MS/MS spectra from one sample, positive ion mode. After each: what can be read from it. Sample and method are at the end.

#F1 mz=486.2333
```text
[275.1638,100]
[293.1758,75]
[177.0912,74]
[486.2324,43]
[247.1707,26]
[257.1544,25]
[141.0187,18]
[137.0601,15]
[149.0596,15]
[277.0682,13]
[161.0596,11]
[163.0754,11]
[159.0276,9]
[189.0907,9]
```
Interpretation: C23H36NO10+; most likely C23H32O10 as [M+NH4]+. No structure assigned.

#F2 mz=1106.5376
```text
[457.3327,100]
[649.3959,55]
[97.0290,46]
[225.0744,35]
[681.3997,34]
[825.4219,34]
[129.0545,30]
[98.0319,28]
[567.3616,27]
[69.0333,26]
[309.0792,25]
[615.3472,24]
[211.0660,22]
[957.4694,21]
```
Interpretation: The ion is C52H84NO24+.

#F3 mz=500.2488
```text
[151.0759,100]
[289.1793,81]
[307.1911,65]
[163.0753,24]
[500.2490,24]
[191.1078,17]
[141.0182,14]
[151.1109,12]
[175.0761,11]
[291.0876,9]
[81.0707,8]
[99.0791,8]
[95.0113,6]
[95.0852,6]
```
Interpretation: C24H38NO10+; most likely C24H34O10 as [M+NH4]+. No structure assigned.

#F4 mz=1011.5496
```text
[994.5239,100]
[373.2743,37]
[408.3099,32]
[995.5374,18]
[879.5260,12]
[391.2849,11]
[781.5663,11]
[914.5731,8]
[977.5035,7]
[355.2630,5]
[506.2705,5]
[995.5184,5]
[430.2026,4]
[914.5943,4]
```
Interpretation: No confident match or formula.

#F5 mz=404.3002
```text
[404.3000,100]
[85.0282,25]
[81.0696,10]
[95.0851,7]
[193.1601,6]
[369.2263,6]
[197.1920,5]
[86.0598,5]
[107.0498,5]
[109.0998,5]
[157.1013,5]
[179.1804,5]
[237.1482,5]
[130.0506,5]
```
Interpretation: Peaks explained: 157.1013 C12H13+, 107.0498 C7H7O+, 95.0851 C7H11+, 86.0598 C4H8NO+, 85.0282 C4H5O2+, 81.0696 C6H9+. acylcarnitine; CAR 14:0;O2; C21H41NO6; [M+H]+.

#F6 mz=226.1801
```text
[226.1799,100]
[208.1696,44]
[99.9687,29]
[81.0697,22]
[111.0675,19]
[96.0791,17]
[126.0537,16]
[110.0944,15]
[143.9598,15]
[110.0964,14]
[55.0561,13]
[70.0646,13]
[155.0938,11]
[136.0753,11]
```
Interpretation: Fragment formulas: 208.1696 C13H22NO+, 110.0964 C7H12N+, 81.0697 C6H9+, 70.0646 C4H8N+. The ion is C13H24NO2+.

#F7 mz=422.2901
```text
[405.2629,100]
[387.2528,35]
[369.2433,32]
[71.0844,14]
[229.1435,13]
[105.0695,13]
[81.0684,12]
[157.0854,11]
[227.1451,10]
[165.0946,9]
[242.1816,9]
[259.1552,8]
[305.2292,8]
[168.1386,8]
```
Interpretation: The ion is C24H40NO5+.

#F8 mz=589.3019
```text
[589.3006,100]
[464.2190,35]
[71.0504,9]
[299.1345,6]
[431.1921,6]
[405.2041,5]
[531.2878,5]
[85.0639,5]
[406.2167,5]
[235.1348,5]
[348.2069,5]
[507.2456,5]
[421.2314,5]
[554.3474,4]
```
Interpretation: No confident match or formula.

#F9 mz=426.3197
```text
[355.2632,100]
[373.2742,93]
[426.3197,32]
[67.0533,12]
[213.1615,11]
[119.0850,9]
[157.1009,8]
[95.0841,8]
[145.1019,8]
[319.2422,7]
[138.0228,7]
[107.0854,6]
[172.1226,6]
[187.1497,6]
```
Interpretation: [M+NH4]+ of C24H40O5: cholic acid, CC(CCC(=O)O)C1CCC2C3C(O)CC4CC(O)CCC4(C)C3CC(O)C12C, or an isomer much like it. Likely class: Steroids and steroid derivatives.
Ranked candidates for C24H40O5 [M+NH4]+: cholic acid, CC(CCC(=O)O)C1CCC2C3C(O)CC4CC(O)CCC4(C)C3CC(O)C12C (0.22); CC(CCC(=O)O)C1C(O)CC2C3C(O)CC4CCCCC4(C)C3CC(O)C21C (0.06); avicholic acid, CC(CCC(=O)O)C1C(O)CC2C3C(O)CC4CC(O)CCC4(C)C3CCC21C (0.05); 1,3,12-Trihydroxycholan-24-oic acid, CC(CCC(=O)O)C1CCC2C3CCC4CC(O)CC(O)C4(C)C3CC(O)C12C (0.04); 3alpha,12alpha,15alpha-Trihydroxy-5beta-cholan-24-oic Acid, CC(CCC(=O)O)C1CC(O)C2C3CCC4CC(O)CCC4(C)C3CC(O)C12C (0.03); other (0.60)

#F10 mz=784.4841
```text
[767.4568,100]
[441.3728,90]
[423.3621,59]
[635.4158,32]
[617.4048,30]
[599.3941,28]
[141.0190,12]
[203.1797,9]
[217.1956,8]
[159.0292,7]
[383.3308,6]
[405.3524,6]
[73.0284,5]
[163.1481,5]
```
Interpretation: C41H70NO13+; most likely C41H66O13 as [M+NH4]+. No structure assigned. Likely class: Prenol lipids.
Ranked candidates for C41H66O13 [M+NH4]+: Soyasaponin IV, CC1(C)CC(O)C2(C)CCC3(C)C(=CCC4C5(C)CCC(OC6OC(C(=O)O)C(O)C(O)C6OC6OCC(O)C(O)C6O)C(C)(CO)C5CCC43C)C2C1 (0.30); CC1(C)CC(O)C2(C)CCC3(C)C(=CCC4C5(C)CCC(OC6OC(C(=O)O)C(O)C(O)C6OC6OC(CO)C(O)C6O)C(C)(CO)C5CCC43C)C2C1 (0.04); other (0.66)

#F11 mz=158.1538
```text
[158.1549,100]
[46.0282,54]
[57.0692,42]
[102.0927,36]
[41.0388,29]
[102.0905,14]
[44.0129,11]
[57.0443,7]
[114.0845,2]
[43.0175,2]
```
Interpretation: C9H20NO+; most likely C9H19NO as [M+H]+. No structure assigned.

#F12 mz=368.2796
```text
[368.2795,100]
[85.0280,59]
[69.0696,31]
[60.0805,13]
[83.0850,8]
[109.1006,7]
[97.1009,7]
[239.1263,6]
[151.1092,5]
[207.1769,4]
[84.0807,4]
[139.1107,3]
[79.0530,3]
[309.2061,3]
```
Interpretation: acylcarnitine; CAR 14:2; C21H37NO4; [M+H]+.

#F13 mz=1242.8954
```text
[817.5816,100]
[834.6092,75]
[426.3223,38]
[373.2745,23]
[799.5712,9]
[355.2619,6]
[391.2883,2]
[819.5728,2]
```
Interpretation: No annotation.

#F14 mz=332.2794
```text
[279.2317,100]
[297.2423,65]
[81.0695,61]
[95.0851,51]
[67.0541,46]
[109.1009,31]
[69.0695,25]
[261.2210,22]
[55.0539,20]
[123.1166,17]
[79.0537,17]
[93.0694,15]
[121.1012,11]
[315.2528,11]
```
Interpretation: Fragment formulas: 297.2423 C18H33O3+, 279.2317 C18H31O2+, 81.0695 C6H9+. Level 3: related to the [M+NH4]+ ion of 12-Ketolithocholic acid, CC(CCC(=O)O)C1CCC2C3CCC4CC(O)CCC4(C)C3CC(=O)C12C, with -C6H4 (-76.0313 Da). So [M+NH4]+ of C18H34O4. Treat the relationship as a lead only.

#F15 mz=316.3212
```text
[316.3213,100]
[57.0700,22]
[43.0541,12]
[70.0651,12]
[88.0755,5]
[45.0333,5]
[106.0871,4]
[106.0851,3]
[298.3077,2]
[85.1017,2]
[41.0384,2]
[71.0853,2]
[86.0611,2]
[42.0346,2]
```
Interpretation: Fragments: 70.0651 C4H8N+, 57.0700 C4H9+, 43.0541 C3H7+. C19H42NO2+; most likely C19H41NO2 as [M+H]+. No structure assigned.
Ranked candidates for C19H41NO2 [M+H]+: 2-[2-hydroxyethyl(pentadecyl)amino]ethanol, CCCCCCCCCCCCCCCN(CCO)CCO (0.44); 2-[2-hydroxyethyl(13-methyltetradecyl)amino]ethanol, CC(C)CCCCCCCCCCCCN(CCO)CCO (0.04); other (0.52)

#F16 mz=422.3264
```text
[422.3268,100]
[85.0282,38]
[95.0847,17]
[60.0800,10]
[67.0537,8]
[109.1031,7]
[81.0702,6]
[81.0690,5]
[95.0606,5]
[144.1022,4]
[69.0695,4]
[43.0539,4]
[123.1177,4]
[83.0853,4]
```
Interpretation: CAR 18:3, C25H43NO4, [M+H]+; acylcarnitine by its class-specific fragments. The chain is known only by its carbons and double bonds.

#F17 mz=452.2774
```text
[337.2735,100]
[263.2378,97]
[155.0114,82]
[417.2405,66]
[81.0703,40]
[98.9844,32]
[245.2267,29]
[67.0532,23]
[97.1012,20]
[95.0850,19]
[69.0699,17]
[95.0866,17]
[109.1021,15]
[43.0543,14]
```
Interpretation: The ion is C21H43NO7P+.

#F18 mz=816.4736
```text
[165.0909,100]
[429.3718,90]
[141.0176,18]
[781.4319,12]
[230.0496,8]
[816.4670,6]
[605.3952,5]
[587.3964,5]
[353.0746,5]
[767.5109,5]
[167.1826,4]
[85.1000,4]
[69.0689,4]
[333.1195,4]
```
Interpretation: Not annotated.

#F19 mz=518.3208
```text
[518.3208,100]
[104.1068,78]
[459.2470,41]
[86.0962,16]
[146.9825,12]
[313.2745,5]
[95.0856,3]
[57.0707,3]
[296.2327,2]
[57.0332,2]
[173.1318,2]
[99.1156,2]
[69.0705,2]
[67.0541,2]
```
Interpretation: LPC 16:0, C24H50NO7P, [M+Na]+ (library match). Branching and the place of the chain on the backbone are not determined. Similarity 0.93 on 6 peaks.

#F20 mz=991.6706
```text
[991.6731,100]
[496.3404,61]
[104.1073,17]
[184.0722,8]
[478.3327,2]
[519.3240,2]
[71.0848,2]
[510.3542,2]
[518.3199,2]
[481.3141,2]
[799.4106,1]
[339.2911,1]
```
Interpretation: The ion is C48H101N2O14P2+.

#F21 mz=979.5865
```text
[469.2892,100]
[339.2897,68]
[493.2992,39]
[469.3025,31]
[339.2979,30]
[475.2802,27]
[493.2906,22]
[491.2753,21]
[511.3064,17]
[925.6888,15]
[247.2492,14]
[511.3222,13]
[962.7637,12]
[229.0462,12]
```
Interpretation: No annotation.

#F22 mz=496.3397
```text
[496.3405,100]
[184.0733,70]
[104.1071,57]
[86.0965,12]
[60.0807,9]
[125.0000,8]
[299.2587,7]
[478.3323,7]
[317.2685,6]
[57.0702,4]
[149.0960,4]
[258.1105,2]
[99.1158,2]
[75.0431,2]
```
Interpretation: Fragments: 299.2587 C18H35O3+, 184.0733 C5H15NO4P+, 125.0000 C2H6O4P+, 104.1071 C5H14NO+, 86.0965 C5H12N+, 60.0807 C3H10N+. Fragments are those of a lysophosphatidylcholine. Mass fits LPC 16:0, C24H50NO7P, as [M+H]+. Branching and the place of the chain on the backbone are not determined.

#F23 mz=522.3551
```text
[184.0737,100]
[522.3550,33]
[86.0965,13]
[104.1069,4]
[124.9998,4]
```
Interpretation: Fragments: 184.0737 C5H15NO4P+, 104.1069 C5H14NO+, 86.0965 C5H12N+. LPC 18:1, C26H52NO7P, [M+H]+; lysophosphatidylcholine by its class-specific fragments.

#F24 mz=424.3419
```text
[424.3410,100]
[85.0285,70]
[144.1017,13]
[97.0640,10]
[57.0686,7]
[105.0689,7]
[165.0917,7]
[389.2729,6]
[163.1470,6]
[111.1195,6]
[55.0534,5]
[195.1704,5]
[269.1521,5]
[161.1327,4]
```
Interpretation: The ion is C25H46NO4+.

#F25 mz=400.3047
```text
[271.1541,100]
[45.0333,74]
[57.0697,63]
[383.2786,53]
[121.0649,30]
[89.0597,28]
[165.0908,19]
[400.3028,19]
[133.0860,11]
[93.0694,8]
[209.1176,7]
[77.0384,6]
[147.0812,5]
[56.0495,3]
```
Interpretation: Ion formula probably C22H42NO5+.
Ranked candidates for C22H38O5 [M+NH4]+: misoprostol, CCCCC(C)(O)CC=CC1C(O)CC(=O)C1CCCCCCC(=O)OC (0.26); other (0.74)

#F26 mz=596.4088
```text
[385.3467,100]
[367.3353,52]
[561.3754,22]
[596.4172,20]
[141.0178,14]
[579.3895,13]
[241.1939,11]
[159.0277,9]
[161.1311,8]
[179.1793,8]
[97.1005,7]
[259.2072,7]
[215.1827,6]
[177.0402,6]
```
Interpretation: Not annotated.

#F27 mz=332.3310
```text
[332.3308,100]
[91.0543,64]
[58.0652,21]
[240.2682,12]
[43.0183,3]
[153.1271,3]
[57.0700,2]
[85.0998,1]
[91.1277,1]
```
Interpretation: The ion is C23H42N+.

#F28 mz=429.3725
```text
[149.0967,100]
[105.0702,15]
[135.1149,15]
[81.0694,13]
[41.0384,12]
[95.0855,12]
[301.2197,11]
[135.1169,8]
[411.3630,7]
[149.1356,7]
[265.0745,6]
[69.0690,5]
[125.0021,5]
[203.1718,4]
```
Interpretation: The ion is C29H49O2+.

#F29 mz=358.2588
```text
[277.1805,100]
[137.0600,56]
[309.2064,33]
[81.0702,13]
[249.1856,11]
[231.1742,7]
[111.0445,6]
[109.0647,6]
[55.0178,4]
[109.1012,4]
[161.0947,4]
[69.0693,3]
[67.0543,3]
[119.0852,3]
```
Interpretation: C19H36NO5+; most likely C19H32O5 as [M+NH4]+. No structure assigned.
Ranked candidates for C19H32O5 [M+NH4]+: COC(=O)CCCCCCCCCCC1(OC)OC(=O)C(C)=C1C (0.38); other (0.62)

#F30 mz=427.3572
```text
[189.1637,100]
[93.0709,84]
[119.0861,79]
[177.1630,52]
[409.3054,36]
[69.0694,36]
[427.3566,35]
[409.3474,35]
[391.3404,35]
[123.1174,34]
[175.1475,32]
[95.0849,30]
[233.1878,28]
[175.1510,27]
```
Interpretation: Assigned ions: 189.1637 C14H21+, 119.0861 C9H11+. The ion is C29H47O2+. Likely class: Prenol lipids.
Ranked candidates: CC1CCC2CCC3(C)C(=CCC4C5(C)CC(O)C(O)C(C)(C)C5CCC43C)C2C1(C)O as [M+H-H2O]+ (0.06); CC1(C)CCC2(O)CCC3(C)C(=CCC4C5(C)CCC(=O)C(C)(C)C5CCC43C)C2C1 as [M+H]+ (0.04); other (0.90)

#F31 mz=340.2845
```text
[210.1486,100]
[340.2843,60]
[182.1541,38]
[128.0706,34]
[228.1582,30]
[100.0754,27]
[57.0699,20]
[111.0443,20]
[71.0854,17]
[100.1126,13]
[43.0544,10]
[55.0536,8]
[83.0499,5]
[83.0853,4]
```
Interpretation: Peaks explained: 210.1486 C12H20NO2+, 182.1541 C11H20NO+. C20H38NO3+; most likely C20H37NO3 as [M+H]+. No structure assigned.

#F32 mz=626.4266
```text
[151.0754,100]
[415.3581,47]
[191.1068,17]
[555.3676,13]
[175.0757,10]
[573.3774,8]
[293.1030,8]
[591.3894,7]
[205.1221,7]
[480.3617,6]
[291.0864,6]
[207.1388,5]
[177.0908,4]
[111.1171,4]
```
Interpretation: C34H60NO9+; most likely C34H56O9 as [M+NH4]+. No structure assigned.

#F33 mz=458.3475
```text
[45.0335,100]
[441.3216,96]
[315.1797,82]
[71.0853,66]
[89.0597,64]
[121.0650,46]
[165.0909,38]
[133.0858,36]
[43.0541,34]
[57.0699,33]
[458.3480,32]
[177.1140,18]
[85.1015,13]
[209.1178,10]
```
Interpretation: C25H48NO6+; most likely C25H44O6 as [M+NH4]+. No structure assigned.
Ranked candidates for C25H44O6 [M+NH4]+: CCCCCCC(C)(C)c1ccc(OCCOCCOCCOCCOCCO)cc1 (0.30); CCC(C)(C)CC(C)(C)c1ccc(OCCOCCOCCOCCOCCO)cc1 (in silico) (0.08); CCCCCCCCCc1ccc(OCCOCCOCCOCCOCCO)cc1 (0.05); other (0.57)
